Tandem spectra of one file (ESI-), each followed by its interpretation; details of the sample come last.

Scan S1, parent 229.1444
57.035 = 1 [C3H5O- loss of C9H16O3]
59.014 = 1 [C2H3O2- loss of C10H18O2]
71.050 = 1 [C4H7O- loss of C8H14O3]
85.029 = 1 [C4H5O2- loss of C8H16O2]
125.097 = 4 [C8H13O- loss of C4H8O3]
127.113 = 5 [C8H15O- loss of C4H6O3]
155.144 = 2 [C10H19O- loss of C2H2O3]
165.128 = 1 [C11H17O- loss of CH2O2 + H2O]
167.144 = 2 [C11H19O- loss of CH2O3]
183.139 = 1 [C11H19O2- loss of CH2O2]
209.118 = 2
211.134 = 4 [C12H19O3- loss of H2O]
229.144 = 100 [precursor]
Identity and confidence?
Ion formula C12H21O4-; adduct and structure open. Estimated probability 1.00. Collision energy 27.5.

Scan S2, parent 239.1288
57.035 = 11 [C3H5O- loss of C10H14O3]
59.014 = 10 [C2H3O2- loss of C11H16O2]
69.034 = 1 [C4H5O- loss of C9H14O3]
81.035 = 1 [C5H5O- loss of C8H14O3]
83.050 = 6 [C5H7O- loss of C8H12O3]
87.009 = 2 [C3H3O3- loss of C10H16O]
93.035 = 2 [C6H5O- loss of C7H14O3]
95.050 = 6 [C6H7O- loss of C7H12O3]
97.030 = 1 [C5H5O2- loss of C8H14O2]
97.066 = 8 [C6H9O- loss of C7H10O3]
99.009 = 1 [C4H3O3- loss of C9H16O]
109.066 = 1 [C7H9O- loss of C6H10O3]
111.081 = 1 [C7H11O- loss of C6H8O3]
121.066 = 1 [C8H9O- loss of C5H10O3]
121.103 = 2 [C9H13- loss of C4H6O4]
123.082 = 5 [C8H11O- loss of C5H8O3]
134.074 = 1
135.082 = 1 [C9H11O- loss of C4H8O3]
137.024 = 2 [C7H5O3- loss of C6H14O]
137.097 = 2 [C9H13O- loss of C4H6O3]
151.113 = 2 [C10H15O- loss of C3H4O3]
153.093 = 1 [C9H13O2- loss of C4H6O2]
159.118 = 1 [C12H15- loss of CH4O4]
161.046 = 1
161.097 = 2 [C11H13O- loss of C2H6O3]
167.071 = 1 [C9H11O3- loss of C4H8O]
175.113 = 1 [C12H15O- loss of CH2O2 + H2O]
177.129 = 6 [C12H17O- loss of CH2O3]
179.056 = 9
179.108 = 2 [C11H15O2- loss of C2H4O2]
193.123 = 1
195.103 = 1 [C11H15O3- loss of C2H4O]
195.139 = 3 [C12H19O2- loss of CO2]
221.081 = 1
221.119 = 2 [C13H17O3- loss of H2O]
239.129 = 100 [precursor]
Best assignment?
Ion formula C13H19O4-; adduct and structure open. Estimated probability 1.00. Collision energy 27.5.

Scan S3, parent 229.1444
57.034 = 1 [C3H5O- loss of C9H16O3]
83.050 = 1 [C5H7O- loss of C7H14O3]
85.030 = 1 [C4H5O2- loss of C8H16O2]
125.097 = 2 [C8H13O- loss of C4H8O3]
127.113 = 3 [C8H15O- loss of C4H6O3]
155.144 = 1 [C10H19O- loss of C2H2O3]
165.128 = 1 [C11H17O- loss of CH2O2 + H2O]
167.144 = 2 [C11H19O- loss of CH2O3]
171.103 = 4 [C9H15O3- loss of C3H6O]
183.139 = 1 [C11H19O2- loss of CH2O2]
193.124 = 1 [C12H17O2- loss of 2 H2O]
209.118 = 3
211.134 = 11 [C12H19O3- loss of H2O]
229.144 = 100 [precursor]
Which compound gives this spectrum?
Ion formula C12H21O4-; adduct and structure open. Estimated probability 1.00. Collision energy 27.5.

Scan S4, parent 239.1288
59.014 = 7 [C2H3O2- loss of C11H16O2]
101.061 = 7 [C5H9O2- loss of C8H10O2]
109.066 = 4
111.081 = 6 [C7H11O- loss of C6H8O3]
137.097 = 4
139.040 = 11 [C7H7O3- loss of C6H12O]
154.064 = 32 [C8H10O3-•]
167.144 = 9 [C11H19O- loss of C2O3]
179.056 = 5
179.107 = 3
182.059 = 3
195.139 = 100 [C12H19O2- loss of CO2]
196.143 = 4
239.129 = 13 [precursor]
Identity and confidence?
Ion formula C13H19O4-; adduct and structure open. Estimated probability 0.99. Collision energy 27.5.

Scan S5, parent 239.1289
59.014 = 8 [C2H3O2- loss of C11H16O2]
137.097 = 4 [C9H13O- loss of C4H6O3]
177.129 = 3
179.056 = 5
195.139 = 100 [C12H19O2- loss of CO2]
196.142 = 4
239.129 = 21 [precursor]
Best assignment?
Ion formula C13H19O4-; adduct and structure open. Estimated probability 1.00. Collision energy 27.5.

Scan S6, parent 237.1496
57.034 = 12 [C3H5O- loss of C11H16O2]
59.014 = 29 [C2H3O2- loss of C12H18O]
68.998 = 1 [C3HO2- loss of C11H20O]
69.035 = 1 [C4H5O- loss of C10H16O2]
81.071 = 1 [C6H9- loss of C8H12O3]
83.050 = 6 [C5H7O- loss of C9H14O2]
85.029 = 26 [C4H5O2- loss of C10H16O]
87.045 = 2 [C4H7O2- loss of C10H14O]
95.014 = 2 [C5H3O2- loss of C9H18O]
96.022 = 1
97.029 = 3 [C5H5O2- loss of C9H16O]
97.066 = 2 [C6H9O- loss of C8H12O2]
98.037 = 24
107.050 = 1 [C7H7O- loss of C7H14O2]
109.066 = 4 [C7H9O- loss of C7H12O2]
123.082 = 2 [C8H11O- loss of C6H10O2]
135.081 = 8 [C9H11O- loss of C5H10O2]
137.097 = 5 [C9H13O- loss of C5H8O2]
139.113 = 1
147.118 = 1
149.097 = 2 [C10H13O- loss of C4H8O2]
153.092 = 3 [C9H13O2- loss of C5H8O]
161.097 = 2 [C11H13O- loss of C3H8O2]
175.112 = 2
177.129 = 2 [C12H17O- loss of C2H4O2]
185.097 = 1
191.108 = 6 [C12H15O2- loss of C2H6O]
193.123 = 2
195.138 = 5
199.113 = 2
201.129 = 3 [C14H17O- loss of 2 H2O]
203.108 = 1 [C13H15O2- loss of CH6O]
204.116 = 3 [C13H16O2-•]
209.154 = 2
219.139 = 18 [C14H19O2- loss of H2O]
237.150 = 100 [precursor]
Identity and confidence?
Ion C14H21O3-, likely [M-H]- of C14H22O3; structure open. Estimated probability 1.00. Collision energy 27.5.

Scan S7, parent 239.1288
121.066 = 7 [C8H9O- loss of C5H10O3]
137.097 = 92 [C9H13O- loss of C4H6O3]
138.101 = 3
149.097 = 2
239.129 = 100 [precursor]
Annotation?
Ion formula C13H19O4-; adduct and structure open. Estimated probability 1.00. Collision energy 27.5.

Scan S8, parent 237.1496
57.034 = 9 [C3H5O- loss of C11H16O2]
59.014 = 28 [C2H3O2- loss of C12H18O]
69.034 = 2 [C4H5O- loss of C10H16O2]
72.993 = 7 [C2HO3- loss of C12H20]
81.071 = 1 [C6H9- loss of C8H12O3]
83.050 = 6 [C5H7O- loss of C9H14O2]
85.029 = 25 [C4H5O2- loss of C10H16O]
95.014 = 1 [C5H3O2- loss of C9H18O]
95.050 = 1
96.022 = 1
97.029 = 3 [C5H5O2- loss of C9H16O]
97.066 = 2 [C6H9O- loss of C8H12O2]
98.037 = 23
107.050 = 1 [C7H7O- loss of C7H14O2]
109.066 = 3 [C7H9O- loss of C7H12O2]
121.065 = 1
123.081 = 2 [C8H11O- loss of C6H10O2]
135.082 = 7 [C9H11O- loss of C5H10O2]
137.097 = 6 [C9H13O- loss of C5H8O2]
147.118 = 2 [C11H15- loss of C3H6O3]
153.092 = 3 [C9H13O2- loss of C5H8O]
159.082 = 3 [C11H11O- loss of C3H10O2]
160.089 = 2
163.113 = 7 [C11H15O- loss of C3H6O2]
173.097 = 1 [C12H13O- loss of C2H8O2]
175.113 = 15 [C12H15O- loss of C2H6O2]
177.128 = 1
191.108 = 6 [C12H15O2- loss of C2H6O]
193.123 = 4 [C12H17O2- loss of C2H4O]
195.139 = 4 [C12H19O2- loss of C2H2O]
201.128 = 3 [C14H17O- loss of 2 H2O]
204.116 = 4 [C13H16O2-•]
209.155 = 2 [C13H21O2- loss of CO]
219.103 = 19
219.139 = 19
237.149 = 100 [precursor]
Best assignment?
Ion formula C14H21O3-; adduct and structure open. Estimated probability 1.00. Collision energy 27.5.

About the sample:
Species named by the depositors: Sedum alfredii
Acquired on: Q Exactive
Study: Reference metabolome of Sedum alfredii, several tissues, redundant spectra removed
